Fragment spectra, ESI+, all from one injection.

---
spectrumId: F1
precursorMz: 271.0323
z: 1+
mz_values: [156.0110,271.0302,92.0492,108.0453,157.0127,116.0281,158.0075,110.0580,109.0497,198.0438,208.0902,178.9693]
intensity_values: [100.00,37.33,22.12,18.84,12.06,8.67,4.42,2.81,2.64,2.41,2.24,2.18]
sulfamethizole, C9H10N4O2S2, [M+H]+, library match (level 2). SMILES Cc1nnc(NS(=O)(=O)c2ccc(N)cc2)s1. Belongs to Benzene and substituted derivatives. tR 2.5 min.
Annotated peaks: 271.0302 = C9H11N4O2S2+ (precursor); 156.0110 = C6H6NO2S+ from *S(=O)(=O)c1ccc(N)cc1; 116.0281 = C3H6N3S+; 92.0492 = C6H6N+ from *c1ccc(N)cc1

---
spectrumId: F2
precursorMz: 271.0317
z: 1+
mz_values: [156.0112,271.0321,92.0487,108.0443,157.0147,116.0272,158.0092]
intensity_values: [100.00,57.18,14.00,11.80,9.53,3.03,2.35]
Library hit: sulfamethizole; C9H10N4O2S2; [M+H]+; Cc1nnc(NS(=O)(=O)c2ccc(N)cc2)s1. Class: Benzenoids > Benzene and substituted derivatives. tR 2.5 min.
Annotated peaks: 271.0321 = C9H11N4O2S2+ (precursor); 158.0092 = C6H8NS2+; 156.0112 = C6H6NO2S+ from *S(=O)(=O)c1ccc(N)cc1; 116.0272 = C3H6N3S+; 108.0443 = C6H6NO+; 92.0487 = C6H6N+ from *c1ccc(N)cc1

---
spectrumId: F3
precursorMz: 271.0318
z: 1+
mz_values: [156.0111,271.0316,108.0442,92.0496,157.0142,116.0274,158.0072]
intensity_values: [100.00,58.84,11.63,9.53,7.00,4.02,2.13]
[M+H]+ of sulfamethizole (C9H10N4O2S2); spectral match. Cc1nnc(NS(=O)(=O)c2ccc(N)cc2)s1. Class: Benzene and substituted derivatives. tR 2.5 min.
Annotated peaks: 271.0316 = C9H11N4O2S2+ (precursor); 156.0111 = C6H6NO2S+ from *S(=O)(=O)c1ccc(N)cc1; 116.0274 = C3H6N3S+; 108.0442 = C6H6NO+; 92.0496 = C6H6N+ from *c1ccc(N)cc1

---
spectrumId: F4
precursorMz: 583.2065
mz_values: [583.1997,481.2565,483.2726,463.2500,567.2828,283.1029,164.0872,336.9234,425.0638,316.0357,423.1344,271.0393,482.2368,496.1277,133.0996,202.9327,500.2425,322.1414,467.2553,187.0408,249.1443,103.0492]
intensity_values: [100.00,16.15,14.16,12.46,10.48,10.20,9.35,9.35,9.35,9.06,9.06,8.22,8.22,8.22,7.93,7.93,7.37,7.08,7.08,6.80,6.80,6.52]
Not annotated. tR 2.6 min.

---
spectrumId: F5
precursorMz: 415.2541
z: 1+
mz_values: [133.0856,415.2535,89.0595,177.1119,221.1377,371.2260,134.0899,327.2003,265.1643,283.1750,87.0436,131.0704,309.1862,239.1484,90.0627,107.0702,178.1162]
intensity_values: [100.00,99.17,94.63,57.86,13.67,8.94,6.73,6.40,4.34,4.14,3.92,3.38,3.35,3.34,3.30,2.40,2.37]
Putatively Nonaethylene glycol (C18H38O10, [M+H]+): O(CCOCCO)CCOCCOCCOCCOCCOCCOCCO. tR 2.6 min.
Annotated peaks: 415.2535 = C18H39O10+ (precursor); 371.2260 = C16H35O9+; 327.2003 = C14H31O8+ from *OCCOCCOCCOCCOCCOCCOCCO; 283.1750 = C12H27O7+ from *OCCOCCOCCOCCOCCOCCO; 265.1643 = C12H25O6+ from *CCOCCOCCOCCOCCOCCO; 239.1484 = C10H23O6+ from *OCCOCCOCCOCCOCCO; 221.1377 = C10H21O5+ from *CCOCCOCCOCCOCCO; 177.1119 = C8H17O4+ from *CCOCCOCCOCCO; 131.0704 = C6H11O3+; 107.0702 = C4H11O3+ from *OCCOCCO; 89.0595 = C4H9O2+ from *CCOCCO; 87.0436 = C4H7O2+

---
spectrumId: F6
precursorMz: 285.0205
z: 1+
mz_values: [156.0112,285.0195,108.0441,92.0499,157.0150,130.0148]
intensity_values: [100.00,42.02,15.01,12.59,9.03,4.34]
C10H9ClN4O2S, seen as [M+H]+; assigned to Sulfachloropyridazine, Nc1ccc(S(=O)(=O)Nc2ccc(Cl)nn2)cc1. Estimated probability 0.91. tR 2.8 min.
Annotated peaks: 285.0195 = C10H10ClN4O2S+ (precursor); 156.0112 = C6H6NO2S+ from *S(=O)(=O)c1ccc(N)cc1; 108.0441 = C6H6NO+; 92.0499 = C6H6N+ from *c1ccc(N)cc1
Possible structures for C10H9ClN4O2S [M+H]+ (probability): Sulfachloropyridazine, Nc1ccc(S(=O)(=O)Nc2ccc(Cl)nn2)cc1 91%; Sulfaclozine, Nc1ccc(S(=O)(=O)Nc2cncc(Cl)n2)cc1 4%; something else 5%

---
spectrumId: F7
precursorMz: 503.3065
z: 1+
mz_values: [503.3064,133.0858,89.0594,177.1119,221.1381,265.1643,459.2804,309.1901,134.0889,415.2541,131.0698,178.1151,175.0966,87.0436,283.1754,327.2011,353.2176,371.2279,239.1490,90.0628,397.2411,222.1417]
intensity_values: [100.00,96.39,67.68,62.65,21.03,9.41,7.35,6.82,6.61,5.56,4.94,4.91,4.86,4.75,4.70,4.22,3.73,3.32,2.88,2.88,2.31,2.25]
Level 2: undecaethylene glycol | C22H46O12 | [M+H]+ | OCCOCCOCCOCCOCCOCCOCCOCCOCCOCCOCCO. tR 2.8 min.
Annotated peaks: 503.3064 = C22H47O12+ (precursor); 459.2804 = C20H43O11+; 327.2011 = C14H31O8+ from *OCCOCCOCCOCCOCCOCCOCCO; 283.1754 = C12H27O7+ from *OCCOCCOCCOCCOCCOCCO; 265.1643 = C12H25O6+ from *CCOCCOCCOCCOCCOCCO; 239.1490 = C10H23O6+ from *OCCOCCOCCOCCOCCO; 221.1381 = C10H21O5+ from *CCOCCOCCOCCOCCO; 177.1119 = C8H17O4+ from *CCOCCOCCOCCO; 175.0966 = C8H15O4+; 131.0698 = C6H11O3+; 89.0594 = C4H9O2+ from *CCOCCO; 87.0436 = C4H7O2+

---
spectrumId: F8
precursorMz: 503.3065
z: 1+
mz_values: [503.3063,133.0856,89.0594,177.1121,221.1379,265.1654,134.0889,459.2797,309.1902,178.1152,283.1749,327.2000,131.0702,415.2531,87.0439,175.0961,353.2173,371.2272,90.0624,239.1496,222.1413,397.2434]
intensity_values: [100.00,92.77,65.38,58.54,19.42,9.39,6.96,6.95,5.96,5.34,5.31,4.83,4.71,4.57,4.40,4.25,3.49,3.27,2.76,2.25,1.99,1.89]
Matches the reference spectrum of undecaethylene glycol. Formula C22H46O12, ion [M+H]+, structure OCCOCCOCCOCCOCCOCCOCCOCCOCCOCCOCCO. tR 2.9 min.
Annotated peaks: 503.3063 = C22H47O12+ (precursor); 327.2000 = C14H31O8+ from *OCCOCCOCCOCCOCCOCCOCCO; 283.1749 = C12H27O7+ from *OCCOCCOCCOCCOCCOCCO; 221.1379 = C10H21O5+ from *CCOCCOCCOCCOCCO; 177.1121 = C8H17O4+ from *CCOCCOCCOCCO; 175.0961 = C8H15O4+; 131.0702 = C6H11O3+; 89.0594 = C4H9O2+ from *CCOCCO; 87.0439 = C4H7O2+

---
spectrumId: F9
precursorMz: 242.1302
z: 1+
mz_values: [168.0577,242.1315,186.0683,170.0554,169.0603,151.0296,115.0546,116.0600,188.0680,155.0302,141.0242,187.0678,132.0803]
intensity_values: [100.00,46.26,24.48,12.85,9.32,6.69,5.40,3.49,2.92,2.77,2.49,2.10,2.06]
C13H20ClNO, seen as [M+H]+; assigned to threo-Dihydrobupropion, CC(NC(C)(C)C)C(O)c1cccc(Cl)c1. Likely class: Benzene and substituted derivatives. Estimated probability 0.95. tR 3.3 min.
Annotated peaks: 242.1315 = C13H21ClNO+ (precursor); 186.0683 = C9H13ClNO+ from *NC(C)C(O)c1cccc(Cl)c1; 168.0577 = C9H11ClN+; 115.0546 = C9H7+
Possible structures for C13H20ClNO [M+H]+ (probability): threo-Dihydrobupropion, CC(NC(C)(C)C)C(O)c1cccc(Cl)c1 95%; something else 5%

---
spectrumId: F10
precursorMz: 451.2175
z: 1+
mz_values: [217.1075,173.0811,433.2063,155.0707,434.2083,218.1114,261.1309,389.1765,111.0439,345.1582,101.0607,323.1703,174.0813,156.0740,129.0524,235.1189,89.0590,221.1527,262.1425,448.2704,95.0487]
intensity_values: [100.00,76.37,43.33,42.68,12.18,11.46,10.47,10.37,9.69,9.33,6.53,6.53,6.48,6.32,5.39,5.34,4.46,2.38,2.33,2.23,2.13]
Likely formula C20H34O11 ([M+H]+, ion C20H35O11+). Estimated probability 0.98. tR 3.5 min.
Annotated peaks: 433.2063 = C20H33O10+; 323.1703 = C14H27O8+; 217.1075 = C10H17O5+; 173.0811 = C8H13O4+; 155.0707 = C8H11O3+; 111.0439 = C6H7O2+; 89.0590 = C4H9O2+
Possible structures for C20H34O11 [M+H]+ (probability): O=C(O)CCCCC(=O)OCCOCCOC(=O)CCCCC(=O)OCCOCCO (in silico) 8%; O=C(CCCCC(=O)OCCOCCOC(=O)CCCCC(=O)OCCO)OCCO (in silico) 6%; something else 86%

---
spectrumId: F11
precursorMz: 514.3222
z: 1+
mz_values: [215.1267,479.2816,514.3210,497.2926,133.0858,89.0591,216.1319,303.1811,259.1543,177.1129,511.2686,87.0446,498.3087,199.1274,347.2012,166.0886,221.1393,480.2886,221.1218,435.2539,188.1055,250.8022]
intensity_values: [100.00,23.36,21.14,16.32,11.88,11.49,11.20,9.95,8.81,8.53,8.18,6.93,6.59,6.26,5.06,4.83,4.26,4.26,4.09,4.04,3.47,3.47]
Likely formula C23H44O11 ([M+NH4]+, ion C23H48NO11+). Estimated probability 0.92. tR 3.8 min.
Annotated peaks: 514.3210 = C23H48NO11+ (precursor); 259.1543 = C13H23O5+; 215.1267 = C11H19O4+; 89.0591 = C4H9O2+; 87.0446 = C4H7O2+
Possible structures for C23H44O11 [M+NH4]+ (probability): O=C(O)CCCCCCCC(=O)OCCOCCOCCOCCOCCOCCOCCO (in silico) 20%; something else 80%

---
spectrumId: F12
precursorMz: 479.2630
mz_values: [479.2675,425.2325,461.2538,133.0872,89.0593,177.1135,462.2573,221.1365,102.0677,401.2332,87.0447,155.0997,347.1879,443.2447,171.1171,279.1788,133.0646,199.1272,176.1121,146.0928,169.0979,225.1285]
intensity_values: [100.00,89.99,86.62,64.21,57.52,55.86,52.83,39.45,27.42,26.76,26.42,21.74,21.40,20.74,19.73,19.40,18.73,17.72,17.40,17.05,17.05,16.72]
Unknown. tR 3.8 min.

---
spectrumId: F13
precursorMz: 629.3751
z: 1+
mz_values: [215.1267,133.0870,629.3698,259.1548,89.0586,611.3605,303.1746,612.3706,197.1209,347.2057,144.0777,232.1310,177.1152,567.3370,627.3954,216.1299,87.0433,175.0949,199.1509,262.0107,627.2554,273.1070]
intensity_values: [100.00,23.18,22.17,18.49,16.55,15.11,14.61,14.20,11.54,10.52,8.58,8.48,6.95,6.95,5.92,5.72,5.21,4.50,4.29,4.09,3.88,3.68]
Likely formula C29H56O14 ([M+H]+, ion C29H57O14+). Estimated probability 0.94. tR 4.0 min.
Annotated peaks: 629.3698 = C29H57O14+ (precursor); 611.3605 = C29H55O13+; 567.3370 = C27H51O12+; 347.2057 = C17H31O7+; 303.1746 = C22H23O+; 215.1267 = C11H19O4+; 89.0586 = C4H9O2+; 87.0433 = C4H7O2+
Possible structures for C29H56O14 [M+H]+ (probability): O=C(O)CCCCCCCC(=O)OCCOCCOCCOCCOCCOCCOCCOCCOCCOCCO (in silico) 20%; something else 80%

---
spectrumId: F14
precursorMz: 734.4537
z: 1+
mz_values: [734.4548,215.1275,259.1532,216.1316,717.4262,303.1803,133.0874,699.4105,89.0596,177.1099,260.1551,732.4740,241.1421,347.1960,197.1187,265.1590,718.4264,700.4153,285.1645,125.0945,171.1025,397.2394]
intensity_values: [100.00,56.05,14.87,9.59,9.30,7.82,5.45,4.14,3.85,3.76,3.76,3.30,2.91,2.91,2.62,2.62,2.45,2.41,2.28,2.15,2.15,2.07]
Likely formula C33H64O16 ([M+NH4]+, ion C33H68NO16+). Estimated probability 0.91. tR 4.0 min.
Annotated peaks: 734.4548 = C33H68NO16+ (precursor); 717.4262 = C33H65O16+; 303.1803 = C15H27O6+; 265.1590 = C19H21O+; 259.1532 = C13H23O5+; 241.1421 = C13H21O4+; 215.1275 = C11H19O4+; 89.0596 = C4H9O2+
Possible structures for C33H64O16 [M+NH4]+ (probability): O=C(O)CCCCCCCC(=O)OCCOCCOCCOCCOCCOCCOCCOCCOCCOCCOCCOCCO (in silico) 19%; something else 81%

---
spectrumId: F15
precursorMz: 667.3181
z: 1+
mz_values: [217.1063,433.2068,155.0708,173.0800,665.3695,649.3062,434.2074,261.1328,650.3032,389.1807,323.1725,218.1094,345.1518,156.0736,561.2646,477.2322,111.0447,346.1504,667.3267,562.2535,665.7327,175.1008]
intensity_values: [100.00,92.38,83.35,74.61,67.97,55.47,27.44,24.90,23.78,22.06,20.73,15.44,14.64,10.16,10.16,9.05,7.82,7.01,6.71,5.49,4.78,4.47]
Likely formula C30H50O16 ([M+H]+, ion C30H51O16+). Likely class: Carboxylic acids and derivatives. Estimated probability 0.92. tR 4.2 min.
Annotated peaks: 649.3062 = C30H49O15+; 477.2322 = C22H37O11+; 433.2068 = C20H33O10+; 389.1807 = C18H29O9+; 261.1328 = C12H21O6+; 217.1063 = C10H17O5+; 173.0800 = C8H13O4+; 155.0708 = C8H11O3+; 111.0447 = C6H7O2+
Possible structures for C30H50O16 [M+H]+ (probability): O=C(O)CCCCC(=O)OCCOCCOC(=O)CCCCC(=O)OCCOCCOC(=O)CCCCC(=O)OCCOCCO (in silico) 15%; something else 85%

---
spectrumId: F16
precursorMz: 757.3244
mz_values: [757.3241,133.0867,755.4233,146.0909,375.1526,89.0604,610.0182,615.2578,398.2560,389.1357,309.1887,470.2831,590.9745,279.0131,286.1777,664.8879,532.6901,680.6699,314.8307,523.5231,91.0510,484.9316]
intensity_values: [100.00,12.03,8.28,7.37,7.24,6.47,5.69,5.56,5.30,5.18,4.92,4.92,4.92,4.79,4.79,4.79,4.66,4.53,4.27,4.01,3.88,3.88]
Not annotated. tR 4.6 min.

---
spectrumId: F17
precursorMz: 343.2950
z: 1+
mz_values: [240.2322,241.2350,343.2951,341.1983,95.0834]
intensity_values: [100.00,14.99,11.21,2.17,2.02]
Composition C19H39N2O3+; not identified further. Likely class: Carboxylic acids and derivatives. Estimated probability 1.00. tR 4.7 min.
Annotated peaks: 343.2951 = C19H39N2O3+ (precursor); 240.2322 = C15H30NO+

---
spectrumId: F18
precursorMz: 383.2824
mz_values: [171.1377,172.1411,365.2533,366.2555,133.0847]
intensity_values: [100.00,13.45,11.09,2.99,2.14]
Unknown. tR 4.9 min.

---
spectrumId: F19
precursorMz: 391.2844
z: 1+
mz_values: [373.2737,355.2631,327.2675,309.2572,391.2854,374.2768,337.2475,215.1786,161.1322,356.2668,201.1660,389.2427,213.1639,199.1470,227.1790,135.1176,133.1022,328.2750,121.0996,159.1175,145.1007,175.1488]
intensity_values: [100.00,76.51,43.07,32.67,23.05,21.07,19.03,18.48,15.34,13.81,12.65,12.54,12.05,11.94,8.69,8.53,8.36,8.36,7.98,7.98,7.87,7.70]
C24H38O4, [M+H]+: 12-Ketolithocholic acid or an isomer (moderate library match). CC(CCC(=O)O)C1CCC2C3CCC4CC(O)CCC4(C)C3CC(=O)C12C. tR 4.9 min.
Annotated peaks: 391.2854 = C24H39O4+ (precursor); 373.2737 = C24H37O3+; 355.2631 = C24H35O2+; 327.2675 = C23H35O+; 309.2572 = C23H33+; 227.1790 = C17H23+; 215.1786 = C16H23+; 213.1639 = C16H21+; 199.1470 = C15H19+; 161.1322 = C12H17+; 145.1007 = C11H13+

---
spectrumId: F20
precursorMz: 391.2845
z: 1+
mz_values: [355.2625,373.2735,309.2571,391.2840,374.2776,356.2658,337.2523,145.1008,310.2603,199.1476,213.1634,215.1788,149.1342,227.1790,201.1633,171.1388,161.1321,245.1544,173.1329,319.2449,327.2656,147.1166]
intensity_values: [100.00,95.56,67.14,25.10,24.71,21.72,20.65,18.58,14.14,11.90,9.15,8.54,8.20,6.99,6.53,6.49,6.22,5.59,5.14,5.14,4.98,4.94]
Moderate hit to 12-Ketolithocholic acid, CC(CCC(=O)O)C1CCC2C3CCC4CC(O)CCC4(C)C3CC(=O)C12C; C24H38O4 as [M+H]+. The formula is firmer than the structure. tR 5.1 min.
Annotated peaks: 391.2840 = C24H39O4+ (precursor); 373.2735 = C24H37O3+; 355.2625 = C24H35O2+; 337.2523 = C24H33O+; 309.2571 = C23H33+; 227.1790 = C17H23+; 215.1788 = C16H23+; 213.1634 = C16H21+; 201.1633 = C15H21+; 199.1476 = C15H19+; 161.1321 = C12H17+; 145.1008 = C11H13+

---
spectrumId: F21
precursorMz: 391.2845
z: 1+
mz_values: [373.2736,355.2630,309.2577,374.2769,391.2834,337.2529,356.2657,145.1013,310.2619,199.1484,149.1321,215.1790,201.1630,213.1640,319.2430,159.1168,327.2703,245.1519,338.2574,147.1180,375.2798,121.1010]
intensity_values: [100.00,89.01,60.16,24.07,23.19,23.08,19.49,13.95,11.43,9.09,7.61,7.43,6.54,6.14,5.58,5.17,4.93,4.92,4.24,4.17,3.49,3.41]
Level 2: 12-Ketolithocholic acid | C24H38O4 | [M+H]+ | CC(CCC(=O)O)C1CCC2C3CCC4CC(O)CCC4(C)C3CC(=O)C12C. tR 5.1 min.
Annotated peaks: 391.2834 = C24H39O4+ (precursor); 373.2736 = C24H37O3+; 355.2630 = C24H35O2+; 337.2529 = C24H33O+; 309.2577 = C23H33+; 215.1790 = C16H23+; 213.1640 = C16H21+; 201.1630 = C15H21+; 199.1484 = C15H19+; 149.1321 = C11H17+; 145.1013 = C11H13+

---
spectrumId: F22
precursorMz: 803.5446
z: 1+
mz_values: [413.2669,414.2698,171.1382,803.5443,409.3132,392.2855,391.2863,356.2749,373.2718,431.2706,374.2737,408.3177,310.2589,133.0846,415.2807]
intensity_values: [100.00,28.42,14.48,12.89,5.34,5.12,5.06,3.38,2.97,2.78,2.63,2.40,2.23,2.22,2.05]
Composition C48H76NaO8+; not identified further. Likely class: Steroids and steroid derivatives. Estimated probability 1.00. tR 5.1 min.
Annotated peaks: 803.5443 = C48H76NaO8+ (precursor); 413.2669 = C26H37O4+; 171.1382 = C10H19O2+

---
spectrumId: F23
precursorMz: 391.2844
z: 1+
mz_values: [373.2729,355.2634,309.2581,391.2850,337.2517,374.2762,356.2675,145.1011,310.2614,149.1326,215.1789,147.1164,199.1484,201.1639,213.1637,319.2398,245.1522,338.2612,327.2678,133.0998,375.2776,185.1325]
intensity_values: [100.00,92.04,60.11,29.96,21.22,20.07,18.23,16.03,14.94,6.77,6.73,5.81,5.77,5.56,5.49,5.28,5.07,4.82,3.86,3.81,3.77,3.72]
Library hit: 12-Ketolithocholic acid; C24H38O4; [M+H]+; CC(CCC(=O)O)C1CCC2C3CCC4CC(O)CCC4(C)C3CC(=O)C12C. tR 5.1 min.
Annotated peaks: 391.2850 = C24H39O4+ (precursor); 373.2729 = C24H37O3+; 355.2634 = C24H35O2+; 337.2517 = C24H33O+; 327.2678 = C23H35O+; 245.1522 = C16H21O2+; 215.1789 = C16H23+; 213.1637 = C16H21+; 201.1639 = C15H21+; 199.1484 = C15H19+; 149.1326 = C11H17+; 145.1011 = C11H13+

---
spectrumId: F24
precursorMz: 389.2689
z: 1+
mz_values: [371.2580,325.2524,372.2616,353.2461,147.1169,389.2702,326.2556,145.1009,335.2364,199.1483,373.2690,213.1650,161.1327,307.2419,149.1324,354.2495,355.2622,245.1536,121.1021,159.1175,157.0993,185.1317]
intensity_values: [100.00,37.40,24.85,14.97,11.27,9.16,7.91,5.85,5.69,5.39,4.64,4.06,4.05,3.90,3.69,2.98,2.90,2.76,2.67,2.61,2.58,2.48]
Composition C24H37O4+; not identified further. Likely class: Steroids and steroid derivatives. Estimated probability 1.00. tR 5.1 min.
Annotated peaks: 389.2702 = C24H37O4+ (precursor); 371.2580 = C24H35O3+; 353.2461 = C24H33O2+; 335.2364 = C24H31O+; 325.2524 = C23H33O+; 199.1483 = C15H19+; 161.1327 = C12H17+; 147.1169 = C11H15+; 145.1009 = C11H13+

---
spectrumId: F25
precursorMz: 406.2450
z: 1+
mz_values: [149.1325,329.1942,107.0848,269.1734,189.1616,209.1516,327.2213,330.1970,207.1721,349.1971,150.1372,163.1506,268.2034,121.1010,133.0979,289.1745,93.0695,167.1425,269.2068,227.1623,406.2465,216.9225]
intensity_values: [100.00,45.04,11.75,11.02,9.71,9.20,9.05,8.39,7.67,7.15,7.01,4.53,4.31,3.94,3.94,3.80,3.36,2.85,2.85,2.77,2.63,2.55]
Likely formula C19H32O8 ([M+NH4]+, ion C19H36NO8+). Likely class: Carboxylic acids and derivatives. Estimated probability 0.96. tR 5.2 min.
Annotated peaks: 406.2465 = C19H36NO8+ (precursor); 329.1942 = C17H29O6+; 269.1734 = C15H25O4+; 149.1325 = C11H17+; 107.0848 = C8H11+

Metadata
Sample origin: Homo sapiens
Instrument: maXis impact HD
Sample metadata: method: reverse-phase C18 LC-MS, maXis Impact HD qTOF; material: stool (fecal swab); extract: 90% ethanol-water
Study: American Gut Phase 1 - Metabolomics
